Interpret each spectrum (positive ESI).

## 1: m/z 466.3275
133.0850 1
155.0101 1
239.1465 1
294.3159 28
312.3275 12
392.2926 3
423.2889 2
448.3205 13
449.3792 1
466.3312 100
C23H49NO6P+; most likely C23H48NO6P as [M+H]+. No structure assigned. RT 2.9 min.
Assigned peaks: 294.3159 C20H40N+ (C3H9O6P lost) | 312.3275 C20H42NO+ (C3H7O5P lost) | 392.2926 C20H43NO4P+ (C3H6O2 lost) | 423.2889 C21H44O6P+ (C2H5N lost) | 448.3205 C23H47NO5P+ (H2O lost) | 466.3312 C23H49NO6P+ (precursor)

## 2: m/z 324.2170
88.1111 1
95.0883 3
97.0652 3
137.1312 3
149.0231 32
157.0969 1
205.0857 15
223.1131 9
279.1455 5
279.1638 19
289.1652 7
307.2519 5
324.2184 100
Not annotated. RT 3.1 min.

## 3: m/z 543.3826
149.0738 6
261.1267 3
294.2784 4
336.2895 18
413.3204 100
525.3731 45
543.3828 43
C29H55N2O5S+; most likely C29H54N2O5S as [M+H]+. No structure assigned. RT 3.3 min.
Assigned peaks: 149.0738 C5H13N2OS+ | 336.2895 C21H38NO2+ | 413.3204 C23H45N2O2S+ (C6H10O3 lost) | 525.3731 C29H53N2O4S+ (H2O lost) | 543.3828 C29H55N2O5S+ (precursor)
Candidates for C29H54N2O5S [M+H]+, with the chance of each: 0.17 CCCCCCCCC=CCCCCCCCC(=O)SCCNC(=O)CCNC(=O)C(O)C(C)(C)CO (in silico) | 0.83 none of these

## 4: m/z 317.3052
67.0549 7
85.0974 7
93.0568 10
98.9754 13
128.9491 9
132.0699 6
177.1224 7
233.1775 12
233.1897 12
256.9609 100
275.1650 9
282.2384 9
No confident match or formula. RT 3.4 min.

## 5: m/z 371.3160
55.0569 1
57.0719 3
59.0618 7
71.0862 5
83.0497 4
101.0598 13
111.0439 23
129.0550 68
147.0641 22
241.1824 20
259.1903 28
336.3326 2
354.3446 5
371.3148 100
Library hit: Di(2-ethylhexyl) adipate; C22H42O4; [M+H]+; CCCCC(CC)COC(=O)CCCCC(=O)OCC(CC)CCCC. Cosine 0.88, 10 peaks. RT 4.2 min.
Assigned peaks: 71.0862 C5H11+ | 83.0497 C5H7O+ | 101.0598 C5H9O2+ | 111.0439 C6H7O2+ | 129.0550 C6H9O3+ | 259.1903 C14H27O4+ (*OC(=O)CCCCC(=O)OCC(CC)CCCC) | 371.3148 C22H43O4+ (precursor)

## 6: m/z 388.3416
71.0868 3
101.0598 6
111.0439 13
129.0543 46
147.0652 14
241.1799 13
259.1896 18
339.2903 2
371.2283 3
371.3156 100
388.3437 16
Ion formula C22H46NO4+; adduct and structure open. RT 4.2 min.
Assigned peaks: 101.0598 C5H9O2+ | 111.0439 C6H7O2+ | 129.0543 C6H9O3+ | 147.0652 C6H11O4+ | 259.1896 C14H27O4+ (C8H19N lost) | 371.3156 C22H43O4+ (NH3 lost) | 388.3437 C22H46NO4+ (precursor)

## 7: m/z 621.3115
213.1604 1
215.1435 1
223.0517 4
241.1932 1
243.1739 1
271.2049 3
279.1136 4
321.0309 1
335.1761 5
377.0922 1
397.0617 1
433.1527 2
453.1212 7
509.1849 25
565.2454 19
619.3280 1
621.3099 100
C33H51O7P2+; most likely C33H50O7P2 as [M+H]+. No structure assigned. RT 4.6 min.
Assigned peaks: 215.1435 C15H19O+ | 223.0517 C11H12O3P+ | 271.2049 C19H27O+ | 397.0617 C17H19O7P2+ | 433.1527 C19H31O7P2+ (C14H20 lost) | 453.1212 C21H27O7P2+ (C12H24 lost) | 509.1849 C25H35O7P2+ (C8H16 lost) | 565.2454 C29H43O7P2+ (C4H8 lost) | 621.3099 C33H51O7P2+ (precursor)
Candidates for C33H50O7P2 [M+H]+, with the chance of each: 0.30 CC(C)(C)c1ccc(OP2OCC3(CO2)COP(=O)(Oc2ccc(C(C)(C)C)cc2C(C)(C)C)OC3)c(C(C)(C)C)c1 | 0.04 CC(C)(C)c1ccc(OP2(=O)OCC3(CO2)COP(=O)(c2ccc(C(C)(C)C)cc2C(C)(C)C)OC3)c(C(C)(C)C)c1 (in silico) | 0.66 none of these

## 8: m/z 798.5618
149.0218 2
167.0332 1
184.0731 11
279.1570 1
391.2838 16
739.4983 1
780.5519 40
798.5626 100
C44H81NO9P+; most likely C44H80NO9P as [M+H]+. No structure assigned. RT 4.6 min.
Assigned peaks: 184.0731 C5H15NO4P+ | 391.2838 C24H39O4+ | 780.5519 C44H79NO8P+ (H2O lost) | 798.5626 C44H81NO9P+ (precursor)

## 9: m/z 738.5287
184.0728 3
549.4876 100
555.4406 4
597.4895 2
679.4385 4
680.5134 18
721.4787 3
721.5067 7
Lipid: PG 32:1 (C38H73O10P, [M+NH4]+). RT 5.3 min.
Assigned peaks: 549.4876 C35H65O4+ (C3H12NO6P lost) | 721.5067 C38H74O10P+ (NH3 lost)

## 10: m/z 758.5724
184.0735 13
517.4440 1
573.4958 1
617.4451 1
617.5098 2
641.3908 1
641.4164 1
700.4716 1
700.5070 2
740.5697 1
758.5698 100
phosphatidylcholine; PC 34:2; C42H80NO8P; [M+H]+. RT 5.3 min.
Assigned peaks: 184.0735 C5H15NO4P+ | 617.5098 C39H70O3P+ (C3H11NO5 lost) | 700.5070 C39H73O8P+• | 758.5698 C42H81NO8P+ (precursor)

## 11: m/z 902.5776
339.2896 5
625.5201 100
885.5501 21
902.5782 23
C47H85NO13P+; most likely C47H81O13P as [M+NH4]+. No structure assigned. RT 5.3 min.
Assigned peaks: 339.2896 C21H39O3+ | 885.5501 C47H82O13P+ (NH3 lost) | 902.5782 C47H85NO13P+ (precursor)

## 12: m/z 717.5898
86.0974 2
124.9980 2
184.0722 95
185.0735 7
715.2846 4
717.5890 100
[M+H]+ of SM 35:1;O2, C40H81N2O6P (rule-based lipid annotation). RT 5.5 min.

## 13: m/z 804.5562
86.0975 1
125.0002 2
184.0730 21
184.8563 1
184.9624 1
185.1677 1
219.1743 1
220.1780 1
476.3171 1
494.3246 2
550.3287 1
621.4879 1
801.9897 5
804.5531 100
Lipid: PC 38:7 (C46H78NO8P, [M+H]+). RT 5.7 min.
Assigned peaks: 86.0975 C5H12N+ | 125.0002 C2H6O4P+ | 184.0730 C5H15NO4P+ | 550.3287 C30H49NO6P+ | 804.5531 C46H79NO8P+ (precursor)

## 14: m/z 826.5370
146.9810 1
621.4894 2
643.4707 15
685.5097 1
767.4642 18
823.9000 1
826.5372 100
C46H78NNaO8P+; most likely C46H78NO8P as [M+Na]+. No structure assigned. RT 5.7 min.
Assigned peaks: 767.4642 C43H69NaO8P+ (C3H9N lost) | 826.5372 C46H78NNaO8P+ (precursor)

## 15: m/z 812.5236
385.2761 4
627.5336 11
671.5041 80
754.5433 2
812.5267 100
Level 3: PE 42:10 | C47H74NO8P | [M+H]+. Only the total of carbons and double bonds is known. RT 5.8 min.
Assigned peaks: 385.2761 C25H37O3+ | 627.5336 C41H71O4+ (C6H4NO4P lost) | 671.5041 C45H67O4+ (C2H8NO4P lost) | 812.5267 C47H75NO8P+ (precursor)

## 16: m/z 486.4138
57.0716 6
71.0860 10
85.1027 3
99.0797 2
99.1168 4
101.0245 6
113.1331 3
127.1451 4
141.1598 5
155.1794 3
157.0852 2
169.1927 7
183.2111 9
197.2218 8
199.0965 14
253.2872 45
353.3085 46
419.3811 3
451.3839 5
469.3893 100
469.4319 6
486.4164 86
Ion formula C28H56NO5+; adduct and structure open. RT 5.8 min.
Assigned peaks: 71.0860 C5H11+ | 99.1168 C7H15+ | 101.0245 C4H5O3+ | 183.2111 C13H27+ | 199.0965 C10H15O4+ | 353.3085 C25H39N+• | 469.3893 C28H53O5+ (NH3 lost) | 486.4164 C28H56NO5+ (precursor)

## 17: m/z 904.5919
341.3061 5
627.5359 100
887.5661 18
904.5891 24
C47H87NO13P+; most likely C47H83O13P as [M+NH4]+. No structure assigned. RT 5.9 min.
Assigned peaks: 341.3061 C21H41O3+ | 627.5359 C41H71O4+ | 887.5661 C47H84O13P+ (NH3 lost) | 904.5891 C47H87NO13P+ (precursor)

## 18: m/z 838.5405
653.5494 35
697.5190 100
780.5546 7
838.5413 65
[M+H]+ of PE 44:11, C49H76NO8P (rule-based lipid annotation). RT 6.0 min.
Assigned peaks: 653.5494 C43H73O4+ (C6H4NO4P lost) | 697.5190 C47H69O4+ (C2H8NO4P lost) | 838.5413 C49H77NO8P+ (precursor)

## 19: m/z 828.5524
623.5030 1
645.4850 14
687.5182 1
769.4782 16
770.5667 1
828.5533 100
C46H80NNaO8P+; most likely C46H80NO8P as [M+Na]+. No structure assigned. RT 6.0 min.
Assigned peaks: 769.4782 C43H71NaO8P+ (C3H9N lost) | 828.5533 C46H80NNaO8P+ (precursor)

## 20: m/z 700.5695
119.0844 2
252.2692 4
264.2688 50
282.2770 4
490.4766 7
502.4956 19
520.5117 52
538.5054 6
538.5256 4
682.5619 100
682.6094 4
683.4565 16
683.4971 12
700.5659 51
Lipid: HexCer 18:1;O2/16:0 (C40H77NO8, [M+H]+). RT 6.1 min.
Assigned peaks: 252.2692 C17H34N+ | 264.2688 C18H34N+ | 502.4956 C34H64NO+ (C6H14O7 lost) | 520.5117 C34H66NO2+ (C6H12O6 lost) | 682.5619 C40H76NO7+ (H2O lost) | 700.5659 C40H78NO8+ (precursor)

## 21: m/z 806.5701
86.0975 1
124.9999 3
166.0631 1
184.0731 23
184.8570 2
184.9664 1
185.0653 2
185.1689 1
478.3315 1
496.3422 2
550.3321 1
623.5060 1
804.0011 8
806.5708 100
Lipid: PC 38:6 (C46H80NO8P, [M+H]+). RT 6.2 min.
Assigned peaks: 86.0975 C5H12N+ | 124.9999 C2H6O4P+ | 184.0731 C5H15NO4P+ | 550.3321 C30H49NO6P+ | 806.5708 C46H81NO8P+ (precursor)

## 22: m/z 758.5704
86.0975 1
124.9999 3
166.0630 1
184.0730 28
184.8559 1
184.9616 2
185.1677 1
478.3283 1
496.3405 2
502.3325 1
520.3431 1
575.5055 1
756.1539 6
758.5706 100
PC 34:2, C42H80NO8P, [M+H]+; phosphatidylcholine by its class-specific fragments. RT 6.3 min.
Assigned peaks: 86.0975 C5H12N+ | 124.9999 C2H6O4P+ | 184.0730 C5H15NO4P+ | 496.3405 C24H51NO7P+ | 758.5706 C42H81NO8P+ (precursor)

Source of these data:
Organism or sample type: Mus musculus
Run details: method: positive mode; health: muscular dystrophy model; material: tibialis anterior skeletal muscle; genotype: mdx/mTR mutant
Project: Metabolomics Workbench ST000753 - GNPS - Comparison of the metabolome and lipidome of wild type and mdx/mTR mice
Tags: Metabolomics Workbench, ST000753, MS analysis
